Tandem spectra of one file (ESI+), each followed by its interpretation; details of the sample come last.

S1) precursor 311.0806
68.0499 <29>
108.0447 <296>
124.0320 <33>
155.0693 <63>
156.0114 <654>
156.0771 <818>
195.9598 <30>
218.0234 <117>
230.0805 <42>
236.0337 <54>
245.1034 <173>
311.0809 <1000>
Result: Neutral formula C12H14N4O4S ([M+H]+); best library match Sulfadimethoxine, SMILES COc1cc(NS(=O)(=O)c2ccc(N)cc2)nc(OC)n1. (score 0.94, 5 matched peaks). RT 4.0 min.
Assigned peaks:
m/z 108.0447 C6H6NO+
m/z 156.0114 C6H6NO2S+ (*S(=O)(=O)c1ccc(N)cc1)
m/z 156.0771 C6H10N3O2+ (*Nc1cc(OC)nc(OC)n1)
m/z 218.0234 C6H8N3O4S+ (*S(=O)(=O)Nc1cc(OC)nc(OC)n1)
m/z 245.1034 C12H13N4O2+ (loss of H2O2S)
m/z 311.0809 C12H15N4O4S+ precursor

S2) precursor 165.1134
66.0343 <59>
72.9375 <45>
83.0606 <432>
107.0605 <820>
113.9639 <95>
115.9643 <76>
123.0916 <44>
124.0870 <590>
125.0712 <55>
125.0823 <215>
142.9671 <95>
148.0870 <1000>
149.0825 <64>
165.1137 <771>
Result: Composition C8H13N4+; not identified further. RT 11.8 min.
Assigned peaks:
m/z 66.0343 C4H4N+ (loss of C4H9N3)
m/z 83.0606 C4H7N2+ (loss of C4H6N2)
m/z 107.0605 C6H7N2+ (loss of C2H6N2)
m/z 123.0916 C7H11N2+ (loss of CH2N2)
m/z 124.0870 C6H10N3+ (loss of C2H3N)
m/z 125.0823 C5H9N4+ (loss of C3H4)
m/z 148.0870 C8H10N3+ (loss of NH3)
m/z 149.0825 C7H9N4+ (loss of CH4)
m/z 165.1137 C8H13N4+ precursor

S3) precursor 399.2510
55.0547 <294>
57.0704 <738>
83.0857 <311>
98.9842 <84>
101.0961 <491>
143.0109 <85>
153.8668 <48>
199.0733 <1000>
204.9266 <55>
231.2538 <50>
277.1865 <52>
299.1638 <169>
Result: [M+H]+ of C18H39O7P: Tri(butoxyethyl)phosphate, CCCCOCCOP(=O)(OCCOCCCC)OCCOCCCC. RT 6.4 min.
Assigned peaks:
m/z 55.0547 C4H7+
m/z 57.0704 C4H9+ (*CCCC)
m/z 83.0857 C6H11+
m/z 98.9842 H4O4P+
m/z 101.0961 C6H13O+ (*CCOCCCC)
m/z 143.0109 C2H8O5P+
m/z 199.0733 C6H16O5P+
Chance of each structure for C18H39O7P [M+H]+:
Tri(butoxyethyl)phosphate, CCCCOCCOP(=O)(OCCOCCCC)OCCOCCCC 0.97
other 0.03

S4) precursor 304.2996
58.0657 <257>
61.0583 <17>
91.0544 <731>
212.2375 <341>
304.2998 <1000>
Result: Benzododecinium, CCCCCCCCCCCC[N+](C)(C)Cc1ccccc1 or a close isomer (C21H38N, [M]+). RT 6.0 min.
Assigned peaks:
m/z 58.0657 C3H8N+
m/z 91.0544 C7H7+
m/z 212.2375 C14H30N+ (loss of C7H8)
m/z 304.2998 C21H38N+ precursor
Chance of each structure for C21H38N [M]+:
Benzododecinium, CCCCCCCCCCCC[N+](C)(C)Cc1ccccc1 0.97
other 0.03

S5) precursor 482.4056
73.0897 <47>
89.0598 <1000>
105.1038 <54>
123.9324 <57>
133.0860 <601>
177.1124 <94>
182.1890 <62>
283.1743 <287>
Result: C25H56NO7+; most likely C25H52O7 as [M+NH4]+. No structure assigned. RT 7.2 min.
Assigned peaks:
m/z 283.1743 C12H27O7+ (loss of C13H29N)
Chance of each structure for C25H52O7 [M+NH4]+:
CCCCCCCCCCCCCOCCOCCOCCOCCOCCOCCO 0.28
CCCCCCCCCCCC(C)OCCOCCOCCOCCOCCOCCO (in silico) 0.06
other 0.66

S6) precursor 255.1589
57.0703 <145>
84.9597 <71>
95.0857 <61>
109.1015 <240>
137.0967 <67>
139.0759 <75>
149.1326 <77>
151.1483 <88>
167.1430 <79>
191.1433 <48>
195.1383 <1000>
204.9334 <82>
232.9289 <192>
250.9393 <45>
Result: C14H23O4+; most likely C14H22O4 as [M+H]+. No structure assigned. RT 4.7 min.
Assigned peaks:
m/z 57.0703 C4H9+ (loss of C10H14O4)
m/z 95.0857 C7H11+ (loss of C7H12O4)
m/z 109.1015 C8H13+ (loss of C6H10O4)
m/z 137.0967 C9H13O+ (loss of C5H10O3)
m/z 139.0759 C8H11O2+ (loss of C6H12O2)
m/z 149.1326 C11H17+ (loss of C3H6O4)
m/z 151.1483 C11H19+ (loss of C3H4O4)
m/z 167.1430 C11H19O+ (loss of C3H4O3)
m/z 191.1433 C13H19O+ (loss of CH2O2 + H2O)
m/z 195.1383 C12H19O2+ (loss of C2H4O2)

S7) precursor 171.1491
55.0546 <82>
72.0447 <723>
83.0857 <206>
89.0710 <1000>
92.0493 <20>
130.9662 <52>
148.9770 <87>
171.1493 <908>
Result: C9H19N2O+; most likely C9H18N2O as [M+H]+. No structure assigned. RT 1.6 min.
Assigned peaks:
m/z 55.0546 C4H7+ (loss of C5H12N2O)
m/z 72.0447 C3H6NO+ (loss of C6H13N)
m/z 83.0857 C6H11+ (loss of C3H8N2O)
m/z 89.0710 C3H9N2O+ (loss of C6H10)
m/z 171.1493 C9H19N2O+ precursor
Chance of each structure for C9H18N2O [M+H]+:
3-Cyclohexyl-1,1-dimethylurea, CN(C)C(=O)NC1CCCCC1 0.28
other 0.72

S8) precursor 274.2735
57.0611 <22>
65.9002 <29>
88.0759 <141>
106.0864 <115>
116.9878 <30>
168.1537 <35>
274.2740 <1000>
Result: Composition C16H36NO2+; not identified further. RT 4.8 min.
Assigned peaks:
m/z 88.0759 C4H10NO+ (loss of C12H26O)
m/z 106.0864 C4H12NO2+ (loss of C12H24)
m/z 274.2740 C16H36NO2+ precursor
Chance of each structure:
Palmitic acid, CCCCCCCCCCCCCCCC(=O)O as [M+NH4]+ 0.30
Lauryldiethanolamine, CCCCCCCCCCCCN(CCO)CCO as [M+H]+ 0.28
other 0.42

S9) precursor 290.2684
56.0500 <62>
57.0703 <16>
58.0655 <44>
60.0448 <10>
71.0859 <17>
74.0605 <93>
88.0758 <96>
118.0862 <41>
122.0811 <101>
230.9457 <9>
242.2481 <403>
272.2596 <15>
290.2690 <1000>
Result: Composition C16H36NO3+; not identified further. RT 5.0 min.
Assigned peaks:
m/z 56.0500 C3H6N+
m/z 58.0655 C3H8N+
m/z 71.0859 C5H11+
m/z 74.0605 C3H8NO+
m/z 88.0758 C4H10NO+
m/z 118.0862 C5H12NO2+ (loss of C11H24O)
m/z 122.0811 C4H12NO3+ (loss of C12H24)
m/z 242.2481 C15H32NO+ (loss of CH4O2)
m/z 290.2690 C16H36NO3+ precursor

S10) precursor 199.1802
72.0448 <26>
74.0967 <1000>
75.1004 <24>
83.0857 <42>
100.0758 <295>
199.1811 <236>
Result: C11H23N2O+; most likely C11H22N2O as [M+H]+. No structure assigned. RT 5.0 min.
Assigned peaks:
m/z 74.0967 C4H12N+ (loss of C7H11NO)
m/z 83.0857 C6H11+ (loss of C5H12N2O)
m/z 100.0758 C5H10NO+ (loss of C6H13N)
m/z 199.1811 C11H23N2O+ precursor
Chance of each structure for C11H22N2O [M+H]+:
3-cyclohexyl-1,1-diethylurea, CCN(CC)C(=O)NC1CCCCC1 0.20
other 0.80

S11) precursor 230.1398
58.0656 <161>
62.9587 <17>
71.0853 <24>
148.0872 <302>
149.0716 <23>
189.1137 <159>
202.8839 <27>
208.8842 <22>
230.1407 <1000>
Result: Composition C12H16N5+; not identified further. RT 11.8 min.
Assigned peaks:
m/z 58.0656 C3H8N+ (loss of C9H8N4)
m/z 71.0853 C5H11+ (loss of C7H5N5)
m/z 148.0872 C8H10N3+ (loss of C4H6N2)
m/z 189.1137 C10H13N4+ (loss of C2H3N)
m/z 230.1407 C12H16N5+ precursor

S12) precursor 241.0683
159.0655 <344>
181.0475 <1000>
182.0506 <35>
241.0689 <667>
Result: triacetin, CC(=O)OCC(COC(C)=O)OC(C)=O or a close isomer (C9H14O6, [M+Na]+). Class: Glycerolipids. RT 0.0 min.
Assigned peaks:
m/z 159.0655 C7H11O4+ (loss of C2H3NaO2)
m/z 181.0475 C7H10NaO4+ (loss of C2H4O2)
m/z 241.0689 C9H14NaO6+ precursor
Chance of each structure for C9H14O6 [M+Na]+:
triacetin, CC(=O)OCC(COC(C)=O)OC(C)=O 0.45
other 0.55

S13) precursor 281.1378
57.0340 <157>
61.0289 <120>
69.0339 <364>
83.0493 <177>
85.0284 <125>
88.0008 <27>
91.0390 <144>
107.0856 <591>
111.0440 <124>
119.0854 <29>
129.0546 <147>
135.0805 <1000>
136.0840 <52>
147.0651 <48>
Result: Composition C15H21O5+; not identified further. RT 5.4 min.
Assigned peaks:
m/z 57.0340 C3H5O+
m/z 61.0289 C2H5O2+
m/z 69.0339 C4H5O+
m/z 83.0493 C5H7O+ (loss of C10H14O4)
m/z 85.0284 C4H5O2+ (loss of C11H16O3)
m/z 91.0390 C3H7O3+ (loss of C12H14O2)
m/z 107.0856 C8H11+ (loss of C7H10O5)
m/z 111.0440 C6H7O2+ (loss of C9H14O3)
m/z 129.0546 C6H9O3+ (loss of C9H12O2)
m/z 135.0805 C9H11O+ (loss of C6H10O4)
m/z 147.0651 C6H11O4+ (loss of C9H10O)
Chance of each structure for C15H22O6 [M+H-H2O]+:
Cc1ccc(C2OC(CO)C(O)C(C(O)CO)O2)cc1C 0.27
Cc1ccc(C2OCC(O)C(C(O)C(O)CO)O2)cc1C 0.09
Cc1ccc(C2OCC(O)C(C(O)C(O)CO)O2)c(C)c1 0.07
other 0.57

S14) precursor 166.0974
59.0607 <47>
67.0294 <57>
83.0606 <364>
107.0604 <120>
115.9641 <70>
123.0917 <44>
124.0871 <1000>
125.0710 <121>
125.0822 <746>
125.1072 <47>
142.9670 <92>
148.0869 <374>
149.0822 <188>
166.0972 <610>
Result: C8H12N3O+; most likely C8H11N3O as [M+H]+. No structure assigned. RT 11.8 min.
Assigned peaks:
m/z 59.0607 C2H7N2+ (loss of C6H5NO)
m/z 67.0294 C3H3N2+ (loss of C5H9NO)
m/z 83.0606 C4H7N2+ (loss of C4H5NO)
m/z 107.0604 C6H7N2+ (loss of C2H5NO)
m/z 123.0917 C7H11N2+ (loss of HNCO)
m/z 124.0871 C6H10N3+ (loss of C2H2O)
m/z 125.0710 C6H9N2O+ (loss of C2H3N)
m/z 148.0869 C8H10N3+ (loss of H2O)
m/z 166.0972 C8H12N3O+ precursor

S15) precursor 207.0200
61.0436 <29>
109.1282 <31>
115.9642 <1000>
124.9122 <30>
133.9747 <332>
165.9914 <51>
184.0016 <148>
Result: No confident match or formula. RT 7.7 min.

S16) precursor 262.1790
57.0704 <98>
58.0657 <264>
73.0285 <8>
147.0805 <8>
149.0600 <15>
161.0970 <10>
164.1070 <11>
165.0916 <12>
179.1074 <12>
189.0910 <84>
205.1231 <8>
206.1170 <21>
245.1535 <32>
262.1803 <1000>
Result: Composition C16H24NO2+; not identified further. RT 11.8 min.
Assigned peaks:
m/z 57.0704 C4H9+
m/z 58.0657 C3H8N+
m/z 149.0600 C9H9O2+ (loss of C7H15N)
m/z 164.1070 C10H14NO+ (loss of C6H10O)
m/z 165.0916 C10H13O2+ (loss of C6H11N)
m/z 179.1074 C11H15O2+ (loss of C5H9N)
m/z 189.0910 C12H13O2+ (loss of C4H11N)
m/z 206.1170 C12H16NO2+ (loss of C4H8)
m/z 245.1535 C16H21O2+ (loss of NH3)
m/z 262.1803 C16H24NO2+ precursor

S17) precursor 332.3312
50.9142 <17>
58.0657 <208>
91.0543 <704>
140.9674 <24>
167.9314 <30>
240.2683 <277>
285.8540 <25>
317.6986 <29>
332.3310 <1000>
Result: Composition C23H42N+; not identified further. RT 6.6 min.
Assigned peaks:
m/z 58.0657 C3H8N+
m/z 91.0543 C7H7+
m/z 240.2683 C16H34N+ (loss of C7H8)
m/z 332.3310 C23H42N+ precursor

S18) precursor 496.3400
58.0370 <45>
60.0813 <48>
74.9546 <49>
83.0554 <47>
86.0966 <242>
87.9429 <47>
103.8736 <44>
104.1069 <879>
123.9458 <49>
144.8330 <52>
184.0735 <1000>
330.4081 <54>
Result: [M+H]+ of LPC 16:0, C24H50NO7P (rule-based lipid annotation). RT 6.1 min.
Assigned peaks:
m/z 60.0813 C3H10N+
m/z 86.0966 C5H12N+
m/z 104.1069 C5H14NO+
m/z 184.0735 C5H15NO4P+

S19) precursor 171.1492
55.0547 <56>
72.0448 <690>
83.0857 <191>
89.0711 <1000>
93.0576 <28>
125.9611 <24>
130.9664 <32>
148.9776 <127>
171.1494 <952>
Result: C9H19N2O+; most likely C9H18N2O as [M+H]+. No structure assigned. RT 1.1 min.
Assigned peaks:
m/z 55.0547 C4H7+ (loss of C5H12N2O)
m/z 72.0448 C3H6NO+ (loss of C6H13N)
m/z 83.0857 C6H11+ (loss of C3H8N2O)
m/z 89.0711 C3H9N2O+ (loss of C6H10)
m/z 171.1494 C9H19N2O+ precursor
Chance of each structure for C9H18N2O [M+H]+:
3-Cyclohexyl-1,1-dimethylurea, CN(C)C(=O)NC1CCCCC1 0.28
other 0.72

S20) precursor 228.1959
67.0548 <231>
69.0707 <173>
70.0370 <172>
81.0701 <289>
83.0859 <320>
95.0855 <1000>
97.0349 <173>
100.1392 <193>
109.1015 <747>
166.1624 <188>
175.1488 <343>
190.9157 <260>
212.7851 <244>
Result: Composition C13H26NO2+; not identified further. RT 4.5 min.
Assigned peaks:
m/z 67.0548 C5H7+ (loss of C8H19NO2)
m/z 69.0707 C5H9+ (loss of C8H17NO2)
m/z 81.0701 C6H9+ (loss of C7H17NO2)
m/z 83.0859 C6H11+ (loss of C7H15NO2)
m/z 95.0855 C7H11+ (loss of C6H15NO2)
m/z 109.1015 C8H13+ (loss of C5H13NO2)
m/z 175.1488 C13H19+ (loss of 2 H2O + NH3)

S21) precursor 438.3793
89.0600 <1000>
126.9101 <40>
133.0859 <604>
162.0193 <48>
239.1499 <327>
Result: Composition C23H52NO6+; not identified further. RT 7.3 min.
Assigned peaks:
m/z 239.1499 C10H23O6+ (loss of C13H29N)
Chance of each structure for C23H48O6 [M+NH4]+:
2-[2-[2-[2-(2-tridecoxyethoxy)ethoxy]ethoxy]ethoxy]ethanol, CCCCCCCCCCCCCOCCOCCOCCOCCOCCO 0.15
other 0.85

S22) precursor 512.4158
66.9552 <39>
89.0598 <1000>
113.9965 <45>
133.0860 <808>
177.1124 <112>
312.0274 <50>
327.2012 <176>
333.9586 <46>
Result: C26H58NO8+; most likely C26H54O8 as [M+NH4]+. No structure assigned. Class: Organooxygen compounds. RT 6.8 min.
Assigned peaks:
m/z 89.0598 C4H9O2+
m/z 133.0860 C6H13O3+
m/z 177.1124 C8H17O4+
m/z 327.2012 C14H31O8+ (loss of C12H27N)
Chance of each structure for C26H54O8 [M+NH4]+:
Dodecylheptaglycol, CCCCCCCCCCCCOCCOCCOCCOCCOCCOCCOCCO 0.30
CCCCCCCCCCC(C)OCCOCCOCCOCCOCCOCCOCCO (in silico) 0.05
other 0.65

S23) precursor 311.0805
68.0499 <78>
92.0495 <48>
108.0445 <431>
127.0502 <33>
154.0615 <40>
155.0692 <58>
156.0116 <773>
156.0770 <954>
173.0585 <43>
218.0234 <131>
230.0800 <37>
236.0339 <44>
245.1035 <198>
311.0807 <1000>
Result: Neutral formula C12H14N4O4S ([M+H]+); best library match Sulfadimethoxine, SMILES COc1cc(NS(=O)(=O)c2ccc(N)cc2)nc(OC)n1. Ambiguous: Sulfadoxine (COc1ncnc(NS(=O)(=O)c2ccc(N)cc2)c1OC) fits too. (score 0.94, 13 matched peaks). RT 3.5 min.
Assigned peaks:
m/z 92.0495 C6H6N+
m/z 108.0445 C6H6NO+
m/z 127.0502 C5H7N2O2+ (loss of C7H8N2O2S)
m/z 154.0615 C6H8N3O2+ (loss of C6H7NO2S)
m/z 156.0116 C6H6NO2S+ (loss of C6H9N3O2)
m/z 156.0770 C6H10N3O2+ (loss of C6H5NO2S)
m/z 218.0234 C6H8N3O4S+ (loss of C6H7N)
m/z 245.1035 C12H13N4O2+ (loss of H2O2S)
m/z 311.0807 C12H15N4O4S+ precursor

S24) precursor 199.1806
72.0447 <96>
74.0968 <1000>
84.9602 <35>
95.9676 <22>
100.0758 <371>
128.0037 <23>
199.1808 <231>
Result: C11H23N2O+; most likely C11H22N2O as [M+H]+. No structure assigned. RT 3.5 min.
Assigned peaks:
m/z 72.0447 C3H6NO+ (loss of C8H17N)
m/z 74.0968 C4H12N+ (loss of C7H11NO)
m/z 100.0758 C5H10NO+ (loss of C6H13N)
m/z 199.1808 C11H23N2O+ precursor
Chance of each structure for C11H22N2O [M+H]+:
3-cyclohexyl-1,1-diethylurea, CCN(CC)C(=O)NC1CCCCC1 0.20
other 0.80

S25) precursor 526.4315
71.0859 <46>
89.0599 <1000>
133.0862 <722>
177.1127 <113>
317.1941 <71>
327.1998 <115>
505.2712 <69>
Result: C27H60NO8+; most likely C27H56O8 as [M+NH4]+. No structure assigned. RT 7.2 min.
Assigned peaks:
m/z 71.0859 C5H11+
Chance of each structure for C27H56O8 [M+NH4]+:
CCCCCCCCCCCCCOCCOCCOCCOCCOCCOCCOCCO 0.19
CCCCCCCCCCCC(C)OCCOCCOCCOCCOCCOCCOCCO (in silico) 0.10
other 0.71

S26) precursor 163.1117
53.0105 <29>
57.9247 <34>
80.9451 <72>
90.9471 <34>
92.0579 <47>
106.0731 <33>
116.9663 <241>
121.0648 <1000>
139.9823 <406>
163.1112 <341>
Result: C11H15O+; most likely C11H14O as [M+H]+. No structure assigned. RT 2.6 min.
Assigned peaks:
m/z 121.0648 C8H9O+ (loss of C3H6)
m/z 163.1112 C11H15O+ precursor
Chance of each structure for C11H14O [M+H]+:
4'-Isopropylacetophenone, CC(=O)c1ccc(C(C)C)cc1 0.44
other 0.56

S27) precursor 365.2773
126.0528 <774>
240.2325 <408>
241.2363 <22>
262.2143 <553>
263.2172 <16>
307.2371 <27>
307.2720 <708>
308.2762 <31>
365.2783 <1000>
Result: Lauramidopropyl betaine, CCCCCCCCCCCC(=O)NCCC[N+](C)(C)CC(=O)[O-] or a close isomer (C19H38N2O3, [M+Na]+). RT 4.8 min.
Assigned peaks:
m/z 126.0528 C4H9NNaO2+
m/z 240.2325 C15H30NO+ (loss of C4H8NNaO2)
m/z 262.2143 C15H29NNaO+ (loss of C4H9NO2)
m/z 307.2720 C17H36N2NaO+ (loss of C2H2O2)
m/z 365.2783 C19H38N2NaO3+ precursor
Chance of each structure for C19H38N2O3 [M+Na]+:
Lauramidopropyl betaine, CCCCCCCCCCCC(=O)NCCC[N+](C)(C)CC(=O)[O-] 0.94
other 0.06

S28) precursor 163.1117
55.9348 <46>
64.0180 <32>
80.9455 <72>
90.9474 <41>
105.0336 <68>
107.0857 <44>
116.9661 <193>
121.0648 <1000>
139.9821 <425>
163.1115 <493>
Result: C11H15O+; most likely C11H14O as [M+H]+. No structure assigned. RT 2.1 min.
Assigned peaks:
m/z 105.0336 C7H5O+ (loss of C4H10)
m/z 107.0857 C8H11+ (loss of C3H4O)
m/z 121.0648 C8H9O+ (loss of C3H6)
m/z 163.1115 C11H15O+ precursor
Chance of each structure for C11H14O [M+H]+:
4'-Isopropylacetophenone, CC(=O)c1ccc(C(C)C)cc1 0.44
other 0.56

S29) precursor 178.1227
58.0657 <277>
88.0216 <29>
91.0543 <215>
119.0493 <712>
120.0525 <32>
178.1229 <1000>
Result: Composition C11H16NO+; not identified further. RT 0.2 min.
Assigned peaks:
m/z 58.0657 C3H8N+ (loss of C8H8O)
m/z 91.0543 C7H7+ (loss of C4H9NO)
m/z 119.0493 C8H7O+ (loss of C3H9N)
m/z 178.1229 C11H16NO+ precursor
Chance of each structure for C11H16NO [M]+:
(3-formylphenyl)methyl-trimethylazanium, C[N+](C)(C)Cc1cccc(C=O)c1 0.29
(2-formylphenyl)methyl-trimethylazanium, C[N+](C)(C)Cc1ccccc1C=O 0.27
trimethyl(phenacyl)azanium, C[N+](C)(C)CC(=O)c1ccccc1 0.16
(4-formylphenyl)methyl-trimethylazanium, C[N+](C)(C)Cc1ccc(C=O)cc1 0.04
other 0.24

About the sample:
Acquired on: Q Exactive
Run type: blank
Method: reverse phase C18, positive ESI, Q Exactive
Data set: ABX 3D Mouse Plates 1-16
